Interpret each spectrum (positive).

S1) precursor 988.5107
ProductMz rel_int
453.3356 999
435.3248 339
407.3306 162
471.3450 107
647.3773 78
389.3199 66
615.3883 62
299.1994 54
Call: C48H78NO20+; most likely C48H74O20 as [M+NH4]+. No structure assigned. Confidence 0.96. RT 5.4 min.
Chance of each structure for C48H74O20 [M+NH4]+: CC1(C)CC2C3=CCC4C5(C)CCC(OC6OC(C(=O)O)C(O)C(O)C6OC6OC(CO)C(O)C(O)C6O)C(C)(C)C5CCC4(C)C3(C)C=CC2(C(=O)O)CC1OC1OC(CO)C(O)C(O)C1O, p=14%; CC1(C)CCC2(C(=O)OC3OC(CO)C(O)C(O)C3O)CCC3(C)C(=CC(=O)C4C5(C)CCC(OC6OC(C(=O)O)C(O)C(O)C6OC6OC(CO)C(O)C(O)C6O)C(C)(C)C5CCC43C)C2C1, p=5%; something else, p=81%
Assigned peaks: 299.1994 C20H27O2+; 389.3199 C29H41+; 407.3306 C29H43O+; 435.3248 C30H43O2+; 453.3356 C30H45O3+; 471.3450 C30H47O4+; 615.3883 C36H55O8+; 647.3773 C36H55O10+

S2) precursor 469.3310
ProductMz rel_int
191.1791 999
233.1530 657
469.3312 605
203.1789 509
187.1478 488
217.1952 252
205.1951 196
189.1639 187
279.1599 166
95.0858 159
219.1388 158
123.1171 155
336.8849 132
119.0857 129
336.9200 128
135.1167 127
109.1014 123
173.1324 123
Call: The ion is C30H45O4+. Confidence 1.00. RT 4.9 min.
Assigned peaks: 95.0858 C7H11+; 109.1014 C8H13+; 119.0857 C9H11+; 123.1171 C9H15+; 135.1167 C10H15+; 173.1324 C13H17+; 187.1478 C14H19+; 189.1639 C14H21+; 191.1791 C14H23+; 203.1789 C15H23+; 205.1951 C15H25+; 217.1952 C16H25+; 219.1388 C14H19O2+; 233.1530 C15H21O2+; 279.1599 C16H23O4+; 469.3312 C30H45O4+ (precursor)

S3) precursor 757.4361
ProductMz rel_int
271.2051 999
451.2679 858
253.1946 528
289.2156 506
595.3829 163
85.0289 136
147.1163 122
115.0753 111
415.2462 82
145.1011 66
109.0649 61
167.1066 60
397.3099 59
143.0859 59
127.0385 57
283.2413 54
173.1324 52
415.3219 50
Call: C39H65O14+; most likely C39H64O14 as [M+H]+. No structure assigned. Confidence 0.96. RT 4.6 min.
Assigned peaks: 85.0289 C4H5O2+; 109.0649 C7H9O+; 115.0753 C6H11O2+; 127.0385 C6H7O3+; 143.0859 C11H11+; 145.1011 C11H13+; 147.1163 C11H15+; 167.1066 C10H15O2+; 173.1324 C13H17+; 253.1946 C19H25+; 271.2051 C19H27O+; 283.2413 C21H31+; 289.2156 C19H29O2+; 397.3099 C27H41O2+; 415.2462 C25H35O5+; 415.3219 C27H43O3+; 451.2679 C25H39O7+; 595.3829 C33H55O9+

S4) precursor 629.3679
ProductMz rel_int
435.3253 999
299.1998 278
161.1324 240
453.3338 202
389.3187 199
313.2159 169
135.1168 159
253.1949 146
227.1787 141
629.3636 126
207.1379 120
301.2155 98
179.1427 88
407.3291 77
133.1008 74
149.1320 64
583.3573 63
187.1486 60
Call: The ion is C36H53O9+. Confidence 0.98. RT 5.7 min.
Assigned peaks: 133.1008 C10H13+; 135.1168 C10H15+; 149.1320 C11H17+; 161.1324 C12H17+; 179.1427 C12H19O+; 187.1486 C14H19+; 207.1379 C13H19O2+; 227.1787 C17H23+; 253.1949 C19H25+; 299.1998 C20H27O2+; 301.2155 C20H29O2+; 313.2159 C21H29O2+; 389.3187 C29H41+; 435.3253 C30H43O2+; 629.3636 C36H53O9+ (precursor)

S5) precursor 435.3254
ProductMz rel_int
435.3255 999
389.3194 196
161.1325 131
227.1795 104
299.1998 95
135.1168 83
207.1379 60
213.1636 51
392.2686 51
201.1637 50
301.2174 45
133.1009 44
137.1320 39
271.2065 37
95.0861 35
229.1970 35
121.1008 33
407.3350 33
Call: The ion is C30H43O2+. Confidence 0.98. RT 5.7 min.
Assigned peaks: 95.0861 C7H11+; 121.1008 C9H13+; 133.1009 C10H13+; 135.1168 C10H15+; 137.1320 C10H17+; 161.1325 C12H17+; 201.1637 C15H21+; 207.1379 C13H19O2+; 213.1636 C16H21+; 227.1795 C17H23+; 271.2065 C19H27O+; 299.1998 C20H27O2+; 301.2174 C20H29O2+; 389.3194 C29H41+ (loss of CH2O2); 435.3255 C30H43O2+ (precursor)

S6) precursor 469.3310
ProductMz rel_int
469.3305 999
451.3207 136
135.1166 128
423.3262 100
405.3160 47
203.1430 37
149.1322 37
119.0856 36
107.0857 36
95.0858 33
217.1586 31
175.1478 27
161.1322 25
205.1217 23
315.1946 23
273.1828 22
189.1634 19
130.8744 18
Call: The ion is C30H45O4+. Confidence 1.00. RT 4.5 min.
Assigned peaks: 95.0858 C7H11+; 107.0857 C8H11+; 119.0856 C9H11+; 135.1166 C10H15+; 149.1322 C11H17+; 161.1322 C12H17+; 175.1478 C13H19+; 189.1634 C14H21+; 203.1430 C14H19O+; 205.1217 C13H17O2+; 217.1586 C15H21O+; 315.1946 C20H27O3+; 405.3160 C29H41O+ (loss of CH2O2 + H2O); 423.3262 C29H43O2+ (loss of CH2O2); 451.3207 C30H43O3+ (loss of H2O); 469.3305 C30H45O4+ (precursor)

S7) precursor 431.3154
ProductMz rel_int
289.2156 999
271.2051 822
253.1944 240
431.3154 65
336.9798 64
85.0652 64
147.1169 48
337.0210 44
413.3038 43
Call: The ion is C27H43O4+. Confidence 1.00. RT 5.8 min.
Assigned peaks: 85.0652 C5H9O+; 147.1169 C11H15+; 253.1944 C19H25+; 271.2051 C19H27O+; 289.2156 C19H29O2+; 413.3038 C27H41O3+ (loss of H2O); 431.3154 C27H43O4+ (precursor)

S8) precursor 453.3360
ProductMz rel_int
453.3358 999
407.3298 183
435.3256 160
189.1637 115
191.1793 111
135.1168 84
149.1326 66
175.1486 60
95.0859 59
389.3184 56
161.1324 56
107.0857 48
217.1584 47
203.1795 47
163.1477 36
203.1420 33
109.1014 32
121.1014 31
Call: The ion is C30H45O3+. Class: Prenol lipids. Possibly formed in the source. Confidence 1.00. RT 5.4 min.
Assigned peaks: 95.0859 C7H11+; 107.0857 C8H11+; 109.1014 C8H13+; 121.1014 C9H13+; 135.1168 C10H15+; 149.1326 C11H17+; 161.1324 C12H17+; 163.1477 C12H19+; 175.1486 C13H19+; 189.1637 C14H21+; 191.1793 C14H23+; 203.1795 C15H23+; 217.1584 C15H21O+; 407.3298 C29H43O+ (loss of CH2O2); 435.3256 C30H43O2+ (loss of H2O); 453.3358 C30H45O3+ (precursor)

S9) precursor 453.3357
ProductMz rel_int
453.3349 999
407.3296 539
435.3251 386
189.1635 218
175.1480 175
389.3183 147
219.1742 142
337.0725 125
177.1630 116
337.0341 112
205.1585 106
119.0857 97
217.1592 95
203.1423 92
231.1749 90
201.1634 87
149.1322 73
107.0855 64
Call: The ion is C30H45O3+. Class: Prenol lipids. Confidence 1.00. RT 6.9 min.
Assigned peaks: 107.0855 C8H11+; 119.0857 C9H11+; 149.1322 C11H17+; 175.1480 C13H19+; 177.1630 C13H21+; 189.1635 C14H21+; 201.1634 C15H21+; 203.1423 C14H19O+; 205.1585 C14H21O+; 217.1592 C15H21O+; 219.1742 C15H23O+; 231.1749 C16H23O+; 407.3296 C29H43O+ (loss of CH2O2); 435.3251 C30H43O2+ (loss of H2O); 453.3349 C30H45O3+ (precursor)

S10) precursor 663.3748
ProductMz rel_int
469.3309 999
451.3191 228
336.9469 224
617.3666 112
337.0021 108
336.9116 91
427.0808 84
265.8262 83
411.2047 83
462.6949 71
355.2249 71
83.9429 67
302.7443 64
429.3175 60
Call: The ion is C36H55O11+. Confidence 0.92. RT 5.1 min.
Assigned peaks: 451.3191 C30H43O3+; 469.3309 C30H45O4+; 617.3666 C35H53O9+ (loss of CH2O2)

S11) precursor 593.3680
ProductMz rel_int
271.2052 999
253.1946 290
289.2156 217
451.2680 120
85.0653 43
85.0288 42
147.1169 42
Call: C33H53O9+; most likely C33H52O9 as [M+H]+. No structure assigned. Confidence 0.98. RT 5.8 min.
Assigned peaks: 85.0288 C4H5O2+; 85.0653 C5H9O+; 147.1169 C11H15+; 253.1946 C19H25+; 271.2052 C19H27O+; 289.2156 C19H29O2+; 451.2680 C25H39O7+

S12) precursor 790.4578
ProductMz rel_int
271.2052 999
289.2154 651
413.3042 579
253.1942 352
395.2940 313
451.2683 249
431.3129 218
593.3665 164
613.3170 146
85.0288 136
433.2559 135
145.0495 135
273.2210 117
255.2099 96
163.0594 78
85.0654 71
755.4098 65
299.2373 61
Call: C39H68NO15+; most likely C39H64O15 as [M+NH4]+. No structure assigned. Class: Steroids and steroid derivatives. Confidence 1.00. RT 5.8 min.
Assigned peaks: 85.0288 C4H5O2+; 85.0654 C5H9O+; 145.0495 C6H9O4+; 163.0594 C6H11O5+; 253.1942 C19H25+; 255.2099 C19H27+; 271.2052 C19H27O+; 273.2210 C19H29O+; 289.2154 C19H29O2+; 299.2373 C21H31O+; 395.2940 C27H39O2+; 413.3042 C27H41O3+; 451.2683 C25H39O7+; 593.3665 C33H53O9+

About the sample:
Source: Pereskia grandifolia
MS platform: Orbitrap Fusion
Material: stem
Setting: botanical garden, adult live plants
Data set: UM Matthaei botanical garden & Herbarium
